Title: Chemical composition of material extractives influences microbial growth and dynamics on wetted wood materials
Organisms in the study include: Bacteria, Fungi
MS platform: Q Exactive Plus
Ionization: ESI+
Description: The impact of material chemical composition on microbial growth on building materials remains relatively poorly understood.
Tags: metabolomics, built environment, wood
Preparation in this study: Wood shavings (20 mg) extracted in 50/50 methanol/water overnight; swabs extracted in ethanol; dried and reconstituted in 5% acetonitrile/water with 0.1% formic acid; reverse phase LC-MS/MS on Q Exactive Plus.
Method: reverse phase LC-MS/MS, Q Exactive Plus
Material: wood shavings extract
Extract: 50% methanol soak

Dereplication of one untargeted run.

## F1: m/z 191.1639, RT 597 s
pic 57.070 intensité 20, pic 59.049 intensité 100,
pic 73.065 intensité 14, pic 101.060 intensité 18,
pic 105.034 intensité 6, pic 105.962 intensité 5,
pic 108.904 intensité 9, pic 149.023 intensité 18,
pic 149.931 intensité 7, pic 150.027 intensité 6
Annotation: Likely formula C10H22O3 ([M+H]+, ion C10H23O3+). Estimated probability 0.95.
Possible structures for C10H22O3 [M+H]+ (probability): 1-(1-butoxypropan-2-yloxy)propan-2-ol, CCCCOCC(C)OCC(C)O, p=17% | 3-(3-butoxypropoxy)propan-1-ol, CCCCOCCCOCCCO (in silico), p=3% | other, p=80%
Fragment ions: 57.070 = C4H9+ | 59.049 = C3H7O+ | 73.065 = C4H9O+ | 101.060 = C5H9O2+

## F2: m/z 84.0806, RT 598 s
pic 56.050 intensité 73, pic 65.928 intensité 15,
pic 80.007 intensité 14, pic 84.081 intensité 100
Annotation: Likely formula C5H9N ([M+H]+, ion C5H10N+). Estimated probability 0.94.
Possible structures for C5H9N [M+H]+ (probability): Pentanenitrile, CCCCC#N, p=18% | 2-Methylbutyronitrile, CCC(C)C#N, p=5% | 1-methyl-1-azaspiro[2.2]pentane, CN1CC12CC2, p=4% | other, p=73%
Fragment ions: 56.050 = C3H6N+ | 84.081 = C5H10N+ precursor

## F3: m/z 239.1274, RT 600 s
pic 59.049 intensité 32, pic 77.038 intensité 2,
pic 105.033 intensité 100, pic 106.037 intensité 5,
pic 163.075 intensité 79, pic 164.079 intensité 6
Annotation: Likely formula C13H18O4 ([M+H]+, ion C13H19O4+). Estimated probability 0.99.
Possible structures for C13H18O4 [M+H]+ (probability): 2-[2-(2-methoxyethoxy)ethoxy]-1-phenylethanone, COCCOCCOCC(=O)c1ccccc1, p=14% | 1-(2-hydroxypropoxy)propan-2-yl benzoate, CC(O)COCC(C)OC(=O)c1ccccc1, p=9% | other, p=77%
Fragment ions: 59.049 = C3H7O+ | 105.033 = C7H5O+ | 163.075 = C10H11O2+

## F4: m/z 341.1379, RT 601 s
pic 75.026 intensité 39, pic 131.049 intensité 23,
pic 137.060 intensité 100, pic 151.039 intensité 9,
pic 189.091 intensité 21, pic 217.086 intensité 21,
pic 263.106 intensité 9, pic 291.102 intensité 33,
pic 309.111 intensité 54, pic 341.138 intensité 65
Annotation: Ion formula C20H21O5+; adduct and structure open. Estimated probability 1.00.
Possible structures (probability): pinoresinol, COc1cc(C2OCC3C(c4ccc(O)c(OC)c4)OCC23)ccc1O as [M+H-H2O]+, p=17% | COc1cc(C=C2CCc3cc(OC)c(OC)cc3C2=O)ccc1O as [M+H]+, p=9% | COc1cc(Cc2ccc(Cc3ccc(O)c(OC)c3)o2)ccc1O as [M+H]+, p=3% | other, p=71%
Fragment ions: 131.049 = C9H7O+ | 137.060 = C8H9O2+ | 151.039 = C8H7O3+ | 189.091 = C12H13O2+ | 217.086 = C13H13O3+ | 263.106 = C18H15O2+ | 291.102 = C19H15O3+ | 309.111 = C19H17O4+ | 341.138 = C20H21O5+ precursor

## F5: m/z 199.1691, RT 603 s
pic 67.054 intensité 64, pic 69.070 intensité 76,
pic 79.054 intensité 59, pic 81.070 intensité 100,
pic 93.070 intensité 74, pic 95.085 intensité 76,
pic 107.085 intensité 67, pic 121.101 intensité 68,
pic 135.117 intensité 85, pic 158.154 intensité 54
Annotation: Ion formula C12H23O2+; adduct and structure open. Estimated probability 1.00.
Fragment ions: 67.054 = C5H7+ | 69.070 = C5H9+ | 79.054 = C6H7+ | 81.070 = C6H9+ | 93.070 = C7H9+ | 95.085 = C7H11+ | 107.085 = C8H11+ | 121.101 = C9H13+ | 135.117 = C10H15+

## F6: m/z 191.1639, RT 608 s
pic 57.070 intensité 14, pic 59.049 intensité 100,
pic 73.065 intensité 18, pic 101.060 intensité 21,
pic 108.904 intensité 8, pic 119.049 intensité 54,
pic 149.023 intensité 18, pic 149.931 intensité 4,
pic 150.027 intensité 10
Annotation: Likely formula C10H22O3 ([M+H]+, ion C10H23O3+). Estimated probability 0.93.
Possible structures for C10H22O3 [M+H]+ (probability): 1-(1-butoxypropan-2-yloxy)propan-2-ol, CCCCOCC(C)OCC(C)O, p=17% | 3-(3-butoxypropoxy)propan-1-ol, CCCCOCCCOCCCO (in silico), p=3% | other, p=80%
Fragment ions: 57.070 = C4H9+ | 59.049 = C3H7O+ | 73.065 = C4H9O+ | 101.060 = C5H9O2+

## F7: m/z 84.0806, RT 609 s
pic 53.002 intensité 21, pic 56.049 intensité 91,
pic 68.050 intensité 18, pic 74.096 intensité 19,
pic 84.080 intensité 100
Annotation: Ion formula C5H10N+; adduct and structure open. Estimated probability 1.00.
Possible structures for C5H11NO [M+H-H2O]+ (probability): N-Butylformamide, CCCCNC=O, p=28% | Isovaleramide, CC(C)CC(N)=O, p=10% | N-Isobutylformamide, CC(C)CNC=O, p=6% | N-propylacetamide, CCCNC(C)=O, p=5% | Pentanamide, CCCCC(N)=O, p=5% | other, p=46%
Fragment ions: 56.049 = C3H6N+ | 68.050 = C4H6N+ | 84.080 = C5H10N+ precursor

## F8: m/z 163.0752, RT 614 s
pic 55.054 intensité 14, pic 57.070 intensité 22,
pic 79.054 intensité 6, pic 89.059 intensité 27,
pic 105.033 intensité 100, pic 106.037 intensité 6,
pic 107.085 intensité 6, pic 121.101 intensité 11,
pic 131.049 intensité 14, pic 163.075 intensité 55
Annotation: Ion formula C10H11O2+; adduct and structure open. Estimated probability 1.00.
Fragment ions: 55.054 = C4H7+ | 79.054 = C6H7+ | 105.033 = C7H5O+ | 107.085 = C8H11+ | 131.049 = C9H7O+ | 163.075 = C10H11O2+ precursor
